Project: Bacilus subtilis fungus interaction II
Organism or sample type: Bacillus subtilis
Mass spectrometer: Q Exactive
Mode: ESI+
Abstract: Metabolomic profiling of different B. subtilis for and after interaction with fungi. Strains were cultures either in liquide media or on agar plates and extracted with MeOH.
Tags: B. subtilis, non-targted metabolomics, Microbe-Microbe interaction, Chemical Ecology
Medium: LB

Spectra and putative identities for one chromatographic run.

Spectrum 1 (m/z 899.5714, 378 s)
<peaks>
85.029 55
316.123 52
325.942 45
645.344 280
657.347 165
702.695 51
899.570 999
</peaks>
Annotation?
Unassigned.

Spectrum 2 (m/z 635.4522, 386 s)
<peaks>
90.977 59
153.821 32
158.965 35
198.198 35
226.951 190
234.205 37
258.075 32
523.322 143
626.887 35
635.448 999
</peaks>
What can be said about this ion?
Unassigned.

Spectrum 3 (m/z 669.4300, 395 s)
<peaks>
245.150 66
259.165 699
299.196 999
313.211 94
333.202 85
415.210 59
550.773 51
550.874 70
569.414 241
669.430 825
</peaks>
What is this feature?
No annotation.

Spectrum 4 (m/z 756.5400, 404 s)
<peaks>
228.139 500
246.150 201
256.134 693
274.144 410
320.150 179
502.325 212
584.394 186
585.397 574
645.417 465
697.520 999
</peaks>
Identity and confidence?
Not annotated.

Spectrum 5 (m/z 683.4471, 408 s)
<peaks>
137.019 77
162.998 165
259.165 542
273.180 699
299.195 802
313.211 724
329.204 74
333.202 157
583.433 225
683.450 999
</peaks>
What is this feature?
No confident match or formula.

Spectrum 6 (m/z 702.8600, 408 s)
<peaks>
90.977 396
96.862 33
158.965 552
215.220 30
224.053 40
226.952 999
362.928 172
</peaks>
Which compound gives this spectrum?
Not annotated.

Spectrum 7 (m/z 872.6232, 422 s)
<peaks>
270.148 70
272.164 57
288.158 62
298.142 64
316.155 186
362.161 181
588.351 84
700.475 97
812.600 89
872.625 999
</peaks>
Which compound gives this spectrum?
Unknown.

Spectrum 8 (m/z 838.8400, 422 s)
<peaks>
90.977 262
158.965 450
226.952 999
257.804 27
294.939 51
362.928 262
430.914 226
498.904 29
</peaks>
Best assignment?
Not annotated.

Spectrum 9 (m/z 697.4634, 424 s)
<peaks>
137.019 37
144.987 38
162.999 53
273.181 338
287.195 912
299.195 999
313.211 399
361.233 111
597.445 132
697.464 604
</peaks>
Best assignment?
Not annotated.

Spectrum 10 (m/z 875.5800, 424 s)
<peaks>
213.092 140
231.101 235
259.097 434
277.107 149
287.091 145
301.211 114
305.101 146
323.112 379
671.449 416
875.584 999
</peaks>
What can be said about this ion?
No confident match or formula.

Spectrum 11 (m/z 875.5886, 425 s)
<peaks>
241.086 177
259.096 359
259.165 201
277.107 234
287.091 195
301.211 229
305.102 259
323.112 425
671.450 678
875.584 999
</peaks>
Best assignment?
Unknown.

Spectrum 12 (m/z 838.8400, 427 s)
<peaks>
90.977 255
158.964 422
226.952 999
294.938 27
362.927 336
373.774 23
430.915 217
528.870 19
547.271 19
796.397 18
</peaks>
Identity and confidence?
Unknown.

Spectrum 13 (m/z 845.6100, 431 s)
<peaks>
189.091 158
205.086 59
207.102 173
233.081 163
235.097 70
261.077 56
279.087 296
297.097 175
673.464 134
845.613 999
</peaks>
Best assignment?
No confident match or formula.

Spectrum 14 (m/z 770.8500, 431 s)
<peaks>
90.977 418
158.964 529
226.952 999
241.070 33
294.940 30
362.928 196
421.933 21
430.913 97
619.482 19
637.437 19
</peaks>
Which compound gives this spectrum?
Unassigned.

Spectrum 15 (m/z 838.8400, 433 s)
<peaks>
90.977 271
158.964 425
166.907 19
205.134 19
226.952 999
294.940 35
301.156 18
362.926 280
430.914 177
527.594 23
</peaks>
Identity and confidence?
Unknown.

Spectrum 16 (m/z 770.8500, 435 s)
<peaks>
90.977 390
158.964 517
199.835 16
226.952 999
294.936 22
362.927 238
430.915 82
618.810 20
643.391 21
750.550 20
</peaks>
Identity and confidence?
Unassigned.

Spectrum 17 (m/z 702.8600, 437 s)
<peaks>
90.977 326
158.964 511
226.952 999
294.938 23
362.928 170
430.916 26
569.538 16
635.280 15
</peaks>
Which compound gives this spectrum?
Unassigned.

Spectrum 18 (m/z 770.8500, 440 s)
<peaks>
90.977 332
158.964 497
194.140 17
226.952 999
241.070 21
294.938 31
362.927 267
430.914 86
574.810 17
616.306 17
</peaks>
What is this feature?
Not annotated.

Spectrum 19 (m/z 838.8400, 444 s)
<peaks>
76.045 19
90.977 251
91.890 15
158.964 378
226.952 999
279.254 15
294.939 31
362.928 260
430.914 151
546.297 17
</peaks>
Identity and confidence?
Unassigned.

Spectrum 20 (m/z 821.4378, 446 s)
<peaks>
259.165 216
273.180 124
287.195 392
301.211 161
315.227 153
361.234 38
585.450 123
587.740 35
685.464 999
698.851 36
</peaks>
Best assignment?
Not annotated.

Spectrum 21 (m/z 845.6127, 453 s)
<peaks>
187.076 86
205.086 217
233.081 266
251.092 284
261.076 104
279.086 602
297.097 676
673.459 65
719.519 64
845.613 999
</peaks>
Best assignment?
No annotation.

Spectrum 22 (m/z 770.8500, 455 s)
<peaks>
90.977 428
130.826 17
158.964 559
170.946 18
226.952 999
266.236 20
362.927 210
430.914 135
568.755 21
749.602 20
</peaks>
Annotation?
No confident match or formula.

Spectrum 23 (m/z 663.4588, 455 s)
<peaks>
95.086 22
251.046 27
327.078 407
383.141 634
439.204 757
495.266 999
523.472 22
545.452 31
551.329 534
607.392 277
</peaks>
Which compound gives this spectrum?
Unknown.

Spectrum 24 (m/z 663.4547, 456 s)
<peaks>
251.047 14
307.109 10
327.078 209
383.141 326 "C22H24O4P+"
439.204 538 "C26H32O4P+"
495.266 999 "C30H40O4P+"
551.329 553 "C34H48O4P+"
607.392 299 "C38H56O4P+ loss of C4H8"
</peaks>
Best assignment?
[M+H]+, C42H63O4P, CC(C)(C)c1ccc(OP(=O)(Oc2ccc(C(C)(C)C)cc2C(C)(C)C)Oc2ccc(C(C)(C)C)cc2C(C)(C)C)c(C(C)(C)C)c1, Tris(2,4-di-tert-butylphenyl)phosphate [level 2]
